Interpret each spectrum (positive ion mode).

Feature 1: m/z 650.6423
strong (>30%): 252.266 [C17H34N+] 264.268 [C18H34N+] 265.272 282.278 [C18H36NO+] 284.295 [C18H38NO+] 632.634 [C42H82NO2+] 648.510
medium (5-30%): 123.118 212.201 [C13H26NO+] 253.270 263.738 266.282 [C18H36N+] 283.277 302.306 [C18H40NO2+] 536.584 608.550 633.641 647.467
ID: ceramide; Cer 18:1;O2/24:0; C42H83NO3; [M+H]+. It comes off at 11.8 min.

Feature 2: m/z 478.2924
strong (>30%): 337.273 [C21H37O3+] 339.287 [C21H39O3+]
medium (5-30%): 91.056 97.103 120.081 [C8H10N+] 121.104 123.116 [C9H15+] 125.094 135.118 149.131 [C11H17+] 185.137 244.133 [C15H18NO2+] 263.236 [C18H31O+] 265.257 306.279 [C20H36NO+] 308.291 338.274 340.296
ID: Fragments are those of a lysophosphatidylethanolamine. Mass fits LPE 18:2, C23H44NO7P, as [M+H]+. It comes off at 6.4 min.

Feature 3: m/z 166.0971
strong (>30%): 124.087 [C6H10N3+]
medium (5-30%): 91.055 [C7H7+] 95.058 97.071 107.060 [C6H7N2+] 108.067 110.070 [C5H8N3+] 120.085 121.064 123.080 125.092 127.073 136.092 137.070 [C7H9N2O+] 152.102
ID: C8H12N3O+; most likely C8H11N3O as [M+H]+. No structure assigned. It comes off at 10.4 min.
Structure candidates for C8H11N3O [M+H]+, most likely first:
  N-(4,6-dimethylpyrimidin-2-yl)acetamide, CC(=O)Nc1nc(C)cc(C)n1 18%
  none of these 82%

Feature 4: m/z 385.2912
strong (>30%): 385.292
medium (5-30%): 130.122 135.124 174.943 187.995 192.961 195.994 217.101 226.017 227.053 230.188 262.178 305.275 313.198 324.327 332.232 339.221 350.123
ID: Not annotated. It comes off at 7.2 min.

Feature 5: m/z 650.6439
strong (>30%): 264.266 [C18H34N+] 266.281 [C18H36N+] 284.291 302.304 [C18H40NO2+] 632.632 [C42H82NO2+] 633.638
medium (5-30%): 109.104 116.072 133.107 198.187 213.204 252.266 [C17H34N+] 282.277 [C18H36NO+] 285.301 369.394 614.615 647.568 648.565
ID: Cer 18:1;O2/24:0, C42H83NO3, [M+H]+; ceramide by its class-specific fragments. It comes off at 12.2 min.

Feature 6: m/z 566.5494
strong (>30%): 264.267 [C18H34N+] 282.279 [C18H36NO+]
medium (5-30%): 123.119 132.101 [C6H14NO2+] 166.092 251.087 252.268 [C17H34N+] 253.275 254.283 [C17H36N+] 265.273 282.318 284.288 308.295 [C20H38NO+] 309.308 327.326 [C21H43O2+] 506.566 564.599 564.635
ID: Level 3: Cer 18:1;O2/18:0 | C36H71NO3 | [M+H]+. It comes off at 12.4 min.

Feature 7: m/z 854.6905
strong (>30%): 184.072
medium (5-30%): 100.080 138.053 [C7H8NO2+] 142.852 184.115 185.072 205.180 [C11H25O3+] 283.018 494.568 570.212 666.483 728.507 738.542 796.569 796.681 850.662 852.675 854.700 [C50H97NO7P+ precursor]
ID: Level 3: PC O-42:3 | C50H96NO7P | [M+H]+. Only the total of carbons and double bonds is known. It comes off at 9.0 min.

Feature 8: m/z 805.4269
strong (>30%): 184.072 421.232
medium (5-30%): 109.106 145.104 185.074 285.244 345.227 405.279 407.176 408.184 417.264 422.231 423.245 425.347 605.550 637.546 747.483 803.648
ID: Not annotated. It comes off at 6.7 min.

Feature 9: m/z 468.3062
strong (>30%): 104.107 [C5H14NO+] 184.073
medium (5-30%): 115.083 120.081 [C8H10N+] 179.979 183.897 185.073 228.153 240.174 [C17H22N+] 279.143 285.237 298.967 338.226 341.121 347.180 351.299 [C19H44O3P+] 452.295 462.365
ID: LPC 14:0, C22H46NO7P, [M+H]+; lysophosphatidylcholine by its class-specific fragments. The spectrum gives chain length, not branching or attachment site. It comes off at 6.1 min.

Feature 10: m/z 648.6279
strong (>30%): 264.267 [C18H34N+]
medium (5-30%): 252.265 265.269 282.276 630.614 [C42H80NO2+]
weak (<5%): 283.280
ID: Fragments are those of a ceramide. Mass fits Cer 18:1;O2/24:1, C42H81NO3, as [M+H]+. It comes off at 9.7 min.

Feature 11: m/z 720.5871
strong (>30%): 184.071
medium (5-30%): 136.075 [C8H10NO+] 184.118 185.077 191.118 303.191 307.180 307.218 335.271 353.232 361.273 [C23H37O3+] 421.229 422.226 437.191 577.518 [C37H69O4+]
weak (<5%): 337.053 364.265 558.289
ID: ether phosphatidylcholine; PC O-32:0; C40H82NO7P; [M+H]+. Sum composition; the individual chains are not resolved. It comes off at 6.2 min.

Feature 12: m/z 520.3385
strong (>30%): 184.072
medium (5-30%): 104.108 124.999 [C2H6O4P+] 185.076 337.273 [C21H37O3+]
weak (<5%): 339.285 520.339
ID: LPC 18:2, C26H50NO7P, [M+H]+; lysophosphatidylcholine by its class-specific fragments. It comes off at 6.2 min.

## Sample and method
Source: Homo sapiens
Instrument: maXis
Treatment: uncultured sputum
Clinical group: cystic fibrosis
Material: cystic fibrosis sputum
Project: WinCF pH Experiment Dec 2015
MassIVE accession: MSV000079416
